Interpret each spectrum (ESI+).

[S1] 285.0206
92.0494 17 C6H6N+
95.9399 6
108.0443 28 C6H6NO+
123.9468 6
156.0112 100 C6H6NO2S+
285.0205 8 precursor
Assignment: [M+H]+ of C10H9ClN4O2S: Sulfachloropyridazine, Nc1ccc(S(=O)(=O)Nc2ccc(Cl)nn2)cc1. Class: Benzene and substituted derivatives. Retention time: 164 s.
Chance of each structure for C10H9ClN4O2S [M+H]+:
- Sulfachloropyridazine, Nc1ccc(S(=O)(=O)Nc2ccc(Cl)nn2)cc1 0.90
- Sulfaclozine, Nc1ccc(S(=O)(=O)Nc2cncc(Cl)n2)cc1 0.04
- other 0.06

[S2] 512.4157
57.0703 5 C4H9+
71.0857 3
89.0598 100 C4H9O2+
129.8537 3
133.0860 62 C6H13O3+
177.1117 14 C8H17O4+
256.2638 12 C16H34NO+
283.2636 9
327.2013 36 C14H31O8+
328.2045 3
Assignment: Likely formula C26H54O8 ([M+NH4]+, ion C26H58NO8+). Class: Organooxygen compounds. Retention time: 398 s.
Chance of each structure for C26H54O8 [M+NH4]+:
- Dodecylheptaglycol, CCCCCCCCCCCCOCCOCCOCCOCCOCCOCCOCCO 0.30
- CCCCCCCCCCC(C)OCCOCCOCCOCCOCCOCCOCCO (in silico) 0.05
- other 0.65

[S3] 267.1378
107.0491 100 C7H7O+
108.0526 4
121.0649 8 C8H9O+
133.0647 30 C9H9O+
135.0803 4
147.0806 21 C10H11O+
159.0805 15 C11H11O+
173.0958 5 C12H13O+ (C6H6O lost)
209.0792 3
267.1397 24 precursor
Assignment: Composition C18H19O2+; not identified further. Retention time: 220 s.

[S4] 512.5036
70.0654 9 C4H8N+
71.0858 9 C5H11+
88.0760 18 C4H10NO+
102.0913 13 C5H12NO+
256.2633 100 C16H34NO+
257.2677 10
274.2737 10 C16H36NO2+
283.2632 96 C18H35O2+
284.2655 9
512.5037 91 precursor
Assignment: Composition C32H66NO3+; not identified further. Retention time: 463 s.

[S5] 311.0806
92.0494 16 C6H6N+
108.0443 36 C6H6NO+
154.0611 3 C6H8N3O2+
155.0689 4
156.0113 66 C6H6NO2S+
156.0767 87 C6H10N3O2+
218.0230 11 C6H8N3O4S+ (C6H7N lost)
236.0332 4
245.1033 16 C12H13N4O2+ (H2O2S lost)
311.0806 100 precursor
Assignment: Level 2: Sulfadimethoxine | C12H14N4O4S | [M+H]+ | COc1cc(NS(=O)(=O)c2ccc(N)cc2)nc(OC)n1 The isomer Sulfadoxine (COc1ncnc(NS(=O)(=O)c2ccc(N)cc2)c1OC) fits about as well. Compound class: Benzenoids / Benzene and substituted derivatives. Retention time: 214 s.

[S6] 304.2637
53.8919 5
86.0965 13 C5H12N+
86.9117 6
107.0263 6
173.1044 7
219.1745 100 C15H23O+ (C5H11N lost)
220.1769 13
304.2637 8 precursor
Assignment: Likely formula C20H33NO ([M+H]+, ion C20H34NO+). Retention time: 285 s.
Chance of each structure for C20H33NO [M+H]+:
- 2,6-ditert-butyl-4-(piperidin-1-ylmethyl)phenol, CC(C)(C)c1cc(CN2CCCCC2)cc(C(C)(C)C)c1O 0.30
- 2,4-ditert-butyl-6-(piperidin-1-ylmethyl)phenol, CC(C)(C)c1cc(CN2CCCCC2)c(O)c(C(C)(C)C)c1 0.09
- CC(C)(C)CC(C)(C)c1ccc(O)c(CN2CCCCC2)c1 0.04
- other 0.57

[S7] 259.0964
93.0699 2
119.0491 5 C8H7O+
121.0648 51 C8H9O+
137.0598 10 C8H9O2+
149.0597 100 C9H9O2+
150.0630 6
165.0545 20 C9H9O3+ (C6H6O lost)
213.0912 6 C14H13O2+ (CH2O2 lost)
241.0855 3
259.0964 8 precursor
Assignment: [M+H]+ of C15H14O4: O-Desmethylangolensin, CC(C(=O)c1ccc(O)cc1O)c1ccc(O)cc1. Class: Stilbenes. Retention time: 263 s.
Chance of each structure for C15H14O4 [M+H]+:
- O-Desmethylangolensin, CC(C(=O)c1ccc(O)cc1O)c1ccc(O)cc1 0.97
- other 0.03

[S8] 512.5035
57.0704 8 C4H9+
71.0857 7 C5H11+
88.0757 14 C4H10NO+
102.0913 9 C5H12NO+
256.2634 100 C16H34NO+
257.2672 7
274.2740 7 C16H36NO2+
283.2632 94 C18H35O2+
284.2672 10
512.5026 75 precursor
Assignment: Composition C32H66NO3+; not identified further. Retention time: 494 s.

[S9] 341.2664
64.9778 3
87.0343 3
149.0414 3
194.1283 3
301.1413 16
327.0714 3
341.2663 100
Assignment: Unknown. Retention time: 400 s.

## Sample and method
Acquired on: Q Exactive
Run type: pooled QC
Method: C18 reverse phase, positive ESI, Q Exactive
Study: SD Zoo - Rhino fecal samples 2019
Tags: Rhino, fecal
